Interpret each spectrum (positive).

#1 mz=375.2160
93.070 8 C7H9+
95.085 7 C7H11+
107.086 11 C8H11+
109.101 8 C8H13+
119.085 8 C9H11+
133.101 7
135.117 7 C10H15+
145.101 7
147.117 8
149.096 10 C10H13O+
161.132 25 C12H17+
163.112 15 C11H15O+
171.117 7 C13H15+
173.133 8 C13H17+
189.127 42 C13H17O+
197.132 10 C15H17+
201.127 7 C14H17O+
215.143 22 C15H19O+
243.211 7 C18H27+
253.195 23 C19H25+
271.206 42 C19H27O+
375.216 100 C22H31O5+ (precursor)
Call: The ion is C22H31O5+. Estimated probability 0.99. Retention time: 364 s.

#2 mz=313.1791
81.070 8 C6H9+
95.085 12 C7H11+
107.085 9 C8H11+
145.065 9 C10H9O+
145.101 17
157.101 8 C12H13+
159.080 17 C11H11O+
159.117 11
169.101 7 C13H13+
171.117 9
185.096 62 C13H13O+
197.096 9 C14H13O+
197.132 14 C15H17+
211.112 15 C15H15O+
211.148 8 C16H19+
225.128 11 C16H17O+
225.163 7 C17H21+
253.195 36
267.174 35 C19H23O+
285.185 8
295.169 8 C20H23O2+
313.179 100 C20H25O3+ (precursor)
Call: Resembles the [M+H-H2O]+ spectrum of 7-hydroxy-1,4a-dimethyl-9-oxo-7-propan-2-yl-2,3,4,4b,5,6,10,10a-octahydrophenanthrene-1-carboxylic acid (CC(C)C1(O)C=C2C(=O)CC3C(C)(C(=O)O)CCCC3(C)C2CC1, m/z 317.2111); the precursor differs by -H4. 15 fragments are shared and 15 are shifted. Ion formula C20H25O3+. Treat the relationship as a lead only. Retention time: 368 s.

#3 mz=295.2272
57.070 50 C4H9+
67.055 23 C5H7+
69.070 17 C5H9+
79.054 13 C6H7+
81.070 31 C6H9+
83.086 23 C6H11+
91.054 15 C7H7+
93.070 18 C7H9+
95.049 16 C6H7O+
95.085 23 C7H11+
105.070 14 C8H9+
107.085 14 C8H11+
109.101 18 C8H13+
119.085 15 C9H11+
127.112 21 C8H15O+
133.101 22
179.143 69 C12H19O+
207.117 24
249.164 23
267.175 12
277.216 51 C18H29O2+
295.227 100 C18H31O3+ (precursor)
Call: The ion is C18H31O3+. Estimated probability 1.00. Retention time: 369 s.
Candidates for C18H30O3 [M+H]+, with the chance of each: 7-(5-heptylfuran-2-yl)heptanoic acid, CCCCCCCc1ccc(CCCCCCC(=O)O)o1 0.10 | none of these 0.90

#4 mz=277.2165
67.055 23 C5H7+
69.070 17 C5H9+
79.054 20 C6H7+
81.070 38 C6H9+
93.070 41 C7H9+
95.085 33 C7H11+
105.070 21 C8H9+
107.085 36 C8H11+
109.101 22 C8H13+
119.085 26 C9H11+
121.101 39
123.080 17 C8H11O+
133.101 30
135.117 27 C10H15+
147.117 24
149.132 21 C11H17+
161.132 16 C12H17+
171.117 16
231.174 20 C16H23O+
231.210 16 C17H27+
259.205 28 C18H27O+
277.216 100 C18H29O2+ (precursor)
Call: The ion is C18H29O2+. Estimated probability 1.00. Retention time: 370 s.

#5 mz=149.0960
55.055 2 C4H7+
67.055 2 C5H7+
69.070 3 C5H9+
79.054 10 C6H7+
81.070 8 C6H9+
91.054 9 C7H7+
93.070 33 C7H9+
95.049 3 C6H7O+
103.054 2 C8H7+
105.033 33 C7H5O+
105.070 18 C8H9+
107.049 4 C7H7O+
107.085 14 C8H11+
109.065 5 C7H9O+
119.085 3 C9H11+
121.065 12 C8H9O+
121.101 42
123.080 5 C8H11O+
131.085 6
133.065 10 C9H9O+
134.072 2
149.096 100 C10H13O+ (precursor)
Call: The ion is C10H13O+. Estimated probability 1.00. Retention time: 372 s.

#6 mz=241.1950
81.070 5 C6H9+
93.070 3 C7H9+
95.086 7 C7H11+
105.070 4 C8H9+
107.085 4 C8H11+
109.101 4 C8H13+
119.086 6 C9H11+
129.070 3 C10H9+
131.086 5
133.101 6
143.085 9 C11H11+
145.101 8
147.117 6
157.101 13 C12H13+
159.117 13
171.117 22 C13H15+
173.132 4 C13H17+
185.096 12
185.132 27 C14H17+
199.148 14 C15H19+
213.164 6 C16H21+
241.195 100 C18H25+ (precursor)
Call: The ion is C18H25+. Estimated probability 0.99. Retention time: 373 s.

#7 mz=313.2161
95.085 8 C7H11+
119.086 6 C9H11+
121.101 8
145.101 100
147.117 11
159.117 8
171.117 11 C13H15+
183.117 8 C14H15+
185.096 19 C13H13O+
197.132 10 C15H17+
203.106 8 C13H15O2+
211.112 10 C15H15O+
211.148 8 C16H19+
213.127 6 C15H17O+
225.128 8 C16H17O+
239.143 9 C17H19O+
239.179 15 C18H23+
253.195 15 C19H25+
257.190 7 C18H25O+
267.174 64 C19H23O+
285.185 40 C19H25O2+
313.215 94 C21H29O2+ (precursor)
Call: The ion is C21H29O2+. Estimated probability 0.99. Retention time: 374 s.

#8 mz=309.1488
67.055 6
81.070 6 C6H9+
93.070 6 C7H9+
95.085 7 C7H11+
107.085 7 C8H11+
109.101 7 C8H13+
151.112 5 C10H15O+
165.091 18 C10H13O2+
171.102 5 C9H15O3+
179.106 12 C11H15O2+
193.123 10 C12H17O2+
215.034 8
235.148 12 C18H19+
245.190 5
248.119 21 C18H16O+•
263.143 100 C19H19O+
263.201 4
265.158 21 C19H21O+
281.153 64 C19H21O2+
291.065 4
291.195 16
309.149 25 C20H21O3+ (precursor)
Call: The ion is C20H21O3+. Estimated probability 1.00. Retention time: 375 s.

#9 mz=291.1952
67.055 27 C5H7+
71.086 13 C5H11+
79.054 16 C6H7+
81.070 17 C6H9+
93.070 21 C7H9+
95.086 16 C7H11+
99.080 10 C6H11O+
107.085 29 C8H11+
109.101 24 C8H13+
119.085 10 C9H11+
121.101 11
125.096 12 C8H13O+
135.080 13 C9H11O+
151.112 19 C10H15O+
165.091 100 C10H13O2+
171.101 14 C9H15O3+
179.106 33 C11H15O2+
193.122 18 C12H17O2+
245.190 27 C17H25O+
273.185 10 C18H25O2+
273.220 10
291.195 59 C18H27O3+ (precursor)
Call: The ion is C18H27O3+. Estimated probability 0.98. Retention time: 375 s.

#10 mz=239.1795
81.070 1
141.070 2
155.085 10 C12H11+
157.101 1
169.101 16 C13H13+
171.117 1
181.101 2
182.109 6
183.117 6 C14H15+
195.117 2
196.125 5
197.095 3
197.132 100 C15H17+
206.109 1
211.112 2
211.148 3
221.133 3
224.119 2
239.179 25 C18H23+ (precursor)
Call: The ion is C18H23+. Estimated probability 0.99. Retention time: 375 s.

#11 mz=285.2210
81.070 10 C6H9+
95.086 18 C7H11+
107.085 8 C8H11+
109.101 8 C8H13+
133.101 9
145.101 12
147.117 10
155.085 11 C12H11+
159.117 19
171.117 9 C13H15+
173.132 11 C13H17+
175.112 14 C12H15O+
183.117 10 C14H15+
185.132 10 C14H17+
197.132 69 C15H17+
211.148 9 C16H19+
225.127 21
225.163 9
239.179 53 C18H23+
267.174 20
267.210 20 C20H27+
285.221 100 C20H29O+ (precursor)
Call: The ion is C20H29O+. Estimated probability 1.00. Retention time: 376 s.

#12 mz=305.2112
67.055 19 C5H7+
81.070 47 C6H9+
93.070 37 C7H9+
95.085 50 C7H11+
107.085 37 C8H11+
109.101 63 C8H13+
119.086 21 C9H11+
121.101 39
123.117 36 C9H15+
133.101 26
135.117 25 C10H15+
137.096 20 C9H13O+
145.101 24
149.096 51 C10H13O+
150.099 61
151.102 28
167.107 22 C10H15O2+
259.205 30 C18H27O+
269.190 23 C19H25O+
287.200 48 C19H27O2+
287.231 32
305.209 100 C19H29O3+ (precursor)
Call: The ion is C19H29O3+. Estimated probability 0.99. Retention time: 376 s.

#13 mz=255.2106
67.055 3 C5H7+
81.070 5 C6H9+
93.070 4 C7H9+
95.086 9 C7H11+
105.070 4 C8H9+
107.085 5 C8H11+
109.101 16 C8H13+
119.085 4 C9H11+
131.085 6
133.101 6
143.086 5 C11H11+
145.101 10
147.117 10
157.101 4 C12H13+
159.117 14
161.132 5 C12H17+
171.117 7 C13H15+
173.132 13 C13H17+
185.132 13 C14H17+
199.148 15 C15H19+
213.164 6 C16H21+
255.211 100 C19H27+ (precursor)
Call: The ion is C19H27+. Estimated probability 1.00. Retention time: 377 s.

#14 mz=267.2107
67.055 5 C5H7+
81.070 10 C6H9+
95.086 52 C7H11+
109.101 12 C8H13+
131.085 5
141.070 5 C11H9+
143.085 7 C11H11+
155.085 18 C12H11+
157.101 5 C12H13+
159.117 20
169.101 18 C13H13+
171.117 21 C13H15+
173.132 15 C13H17+
183.117 20 C14H15+
185.132 12 C14H17+
197.132 46 C15H17+
207.117 21
211.148 21 C16H19+
225.128 27
225.163 27 C17H21+
239.179 8 C18H23+
267.211 100 C20H27+ (precursor)
Call: The ion is C20H27+. Estimated probability 1.00. Retention time: 377 s.

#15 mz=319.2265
67.055 6 C5H7+
69.070 6 C5H9+
81.070 8 C6H9+
93.070 15 C7H9+
95.086 10 C7H11+
107.085 8 C8H11+
109.101 26 C8H13+
121.101 8
123.117 5 C9H15+
133.101 7
135.117 5 C10H15+
147.117 11
149.096 9 C10H13O+
165.091 6 C10H13O2+
165.127 13 C11H17O+
191.143 11 C13H19O+
199.148 5 C15H19+
217.159 7 C15H21O+
255.211 22 C19H27+
273.221 21 C19H29O+
301.216 11 C20H29O2+
319.225 100 C20H31O3+ (precursor)
Call: The ion is C20H31O3+. Likely class: Prenol lipids. Estimated probability 1.00. Retention time: 380 s.

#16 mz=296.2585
55.018 21 C3H3O+
57.070 47 C4H9+
67.055 50 C5H7+
69.070 69 C5H9+
71.086 39 C5H11+
79.054 19 C6H7+
81.070 75 C6H9+
83.086 41 C6H11+
93.070 43 C7H9+
95.085 71 C7H11+
107.086 36 C8H11+
109.101 47 C8H13+
121.101 48
123.117 27 C9H15+
135.117 52 C10H15+
141.127 48 C9H17O+
153.127 79 C10H17O+
233.227 20 C17H29+
243.211 21 C18H27+
261.221 36 C18H29O+
279.232 100 C18H31O2+
296.259 26 C18H34NO2+ (precursor)
Call: The ion is C18H34NO2+. Estimated probability 1.00. Retention time: 381 s.

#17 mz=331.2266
81.070 18 C6H9+
95.086 23 C7H11+
107.085 27 C8H11+
109.101 25 C8H13+
119.085 16 C9H11+
121.101 24
133.101 24
145.101 17
147.117 20
159.117 16
163.075 16 C10H11O2+
165.091 16 C10H13O2+
197.133 18 C15H17+
203.107 100 C13H15O2+
215.107 16 C14H15O2+
253.195 53 C19H25+
267.174 25 C19H23O+
271.206 96 C19H27O+
285.185 49 C19H25O2+
313.180 28
313.216 18 C21H29O2+
331.226 100 C21H31O3+ (precursor)
Call: The ion is C21H31O3+. Estimated probability 1.00. Retention time: 381 s.

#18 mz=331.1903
93.070 8 C7H9+
95.086 12 C7H11+
107.085 14 C8H11+
109.101 9 C8H13+
119.086 9 C9H11+
121.101 13
133.101 11
145.101 10
147.117 11
149.096 9 C10H13O+
159.117 9
163.075 8 C10H11O2+
165.091 9
197.132 9 C15H17+
203.106 58 C13H15O2+
253.195 23 C19H25+
267.174 15 C19H23O+
271.205 50
285.185 27 C19H25O2+
313.179 16 C20H25O3+
313.216 8
331.190 100 C20H27O4+ (precursor)
Call: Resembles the [M+H-H2O]+ spectrum of 7-hydroxy-1,4a-dimethyl-9-oxo-7-propan-2-yl-2,3,4,4b,5,6,10,10a-octahydrophenanthrene-1-carboxylic acid (CC(C)C1(O)C=C2C(=O)CC3C(C)(C(=O)O)CCCC3(C)C2CC1, m/z 317.2111); the precursor differs by +O -H2. 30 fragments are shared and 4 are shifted. Ion formula C20H27O4+. The formula is firmer than the structure. Retention time: 382 s.

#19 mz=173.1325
57.070 2
81.070 1
91.054 3
105.070 2
117.070 5 C9H9+
119.085 1
129.070 2
131.085 98
144.093 1
145.065 2
145.101 11
158.073 2
158.109 3
173.132 100 C13H17+ (precursor)
Call: The ion is C13H17+. Estimated probability 0.99. Retention time: 382 s.

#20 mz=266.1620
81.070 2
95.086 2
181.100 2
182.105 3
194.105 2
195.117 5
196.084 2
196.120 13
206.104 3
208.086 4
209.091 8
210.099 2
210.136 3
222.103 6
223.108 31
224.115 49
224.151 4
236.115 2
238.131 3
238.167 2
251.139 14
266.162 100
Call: Not annotated. Retention time: 383 s.

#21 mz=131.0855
91.054 27 C7H7+
95.049 1
103.054 33 C8H7+
115.054 2 C9H7+
116.062 7 C9H8+•
129.070 6
131.085 100
Call: The ion is C10H11+. Estimated probability 1.00. Retention time: 385 s.

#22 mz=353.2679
57.034 19 C3H5O+
57.070 39 C4H9+
67.055 31 C5H7+
69.070 22 C5H9+
71.086 32 C5H11+
81.070 54 C6H9+
83.086 17 C6H11+
93.070 15 C7H9+
95.086 66 C7H11+
97.101 11 C7H13+
107.085 17 C8H11+
109.101 32 C8H13+
121.101 24
123.117 14 C9H15+
135.117 15 C10H15+
141.127 23 C9H17O+
153.127 12 C10H17O+
169.159 47 C11H21O+
183.138 100 C11H19O2+
251.237 42 C17H31O+
279.232 16 C18H31O2+
353.269 21 C21H37O4+ (precursor)
Call: The ion is C21H37O4+. Estimated probability 1.00. Retention time: 386 s.

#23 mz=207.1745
57.070 52 C4H9+
69.070 1
79.054 7 C6H7+
81.070 1
85.065 55 C5H9O+
91.054 5 C7H7+
95.086 1
105.070 11 C8H9+
107.086 100 C8H11+
109.065 1
109.101 1
119.086 2
133.101 9
147.117 3
161.133 2
189.164 5 C14H21+
192.093 2
207.174 14 C14H23O+ (precursor)
Call: The ion is C14H23O+. Estimated probability 1.00. Retention time: 387 s.

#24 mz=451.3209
71.049 8 C4H7O+
81.070 12 C6H9+
95.085 12 C7H11+
107.086 6 C8H11+
109.101 24 C8H13+
131.085 47
133.101 11
135.117 7 C10H15+
143.085 7 C11H11+
145.101 14
147.117 27
153.127 85 C10H17O+
157.101 16 C12H13+
159.117 8
171.117 100 C13H15+
183.117 14 C14H15+
197.132 8 C15H17+
253.195 31 C19H25+
299.200 7 C20H27O2+
405.316 19 C29H41O+
433.312 11
451.318 10 C30H43O3+ (precursor)
Call: The ion is C30H43O3+. Estimated probability 1.00. Retention time: 392 s.

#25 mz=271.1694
81.070 8 C6H9+
95.085 14 C7H11+
107.085 8 C8H11+
109.101 55 C8H13+
121.101 10
133.065 7 C9H9O+
143.085 7 C11H11+
147.080 96 C10H11O+
149.096 100 C10H13O+
163.112 7 C11H15O+
175.112 16 C12H15O+
183.117 16 C14H15+
189.127 22 C13H17O+
197.132 7 C15H17+
201.127 10 C14H17O+
211.112 17 C15H15O+
225.164 15 C17H21+
229.159 6 C16H21O+
235.148 7 C18H19+
253.158 20 C18H21O+
253.195 13
271.169 42 C18H23O2+ (precursor)
Call: The ion is C18H23O2+. Estimated probability 0.99. Retention time: 397 s.

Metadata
Source given for the study: environmental samples
MS platform: Q Exactive
Preparation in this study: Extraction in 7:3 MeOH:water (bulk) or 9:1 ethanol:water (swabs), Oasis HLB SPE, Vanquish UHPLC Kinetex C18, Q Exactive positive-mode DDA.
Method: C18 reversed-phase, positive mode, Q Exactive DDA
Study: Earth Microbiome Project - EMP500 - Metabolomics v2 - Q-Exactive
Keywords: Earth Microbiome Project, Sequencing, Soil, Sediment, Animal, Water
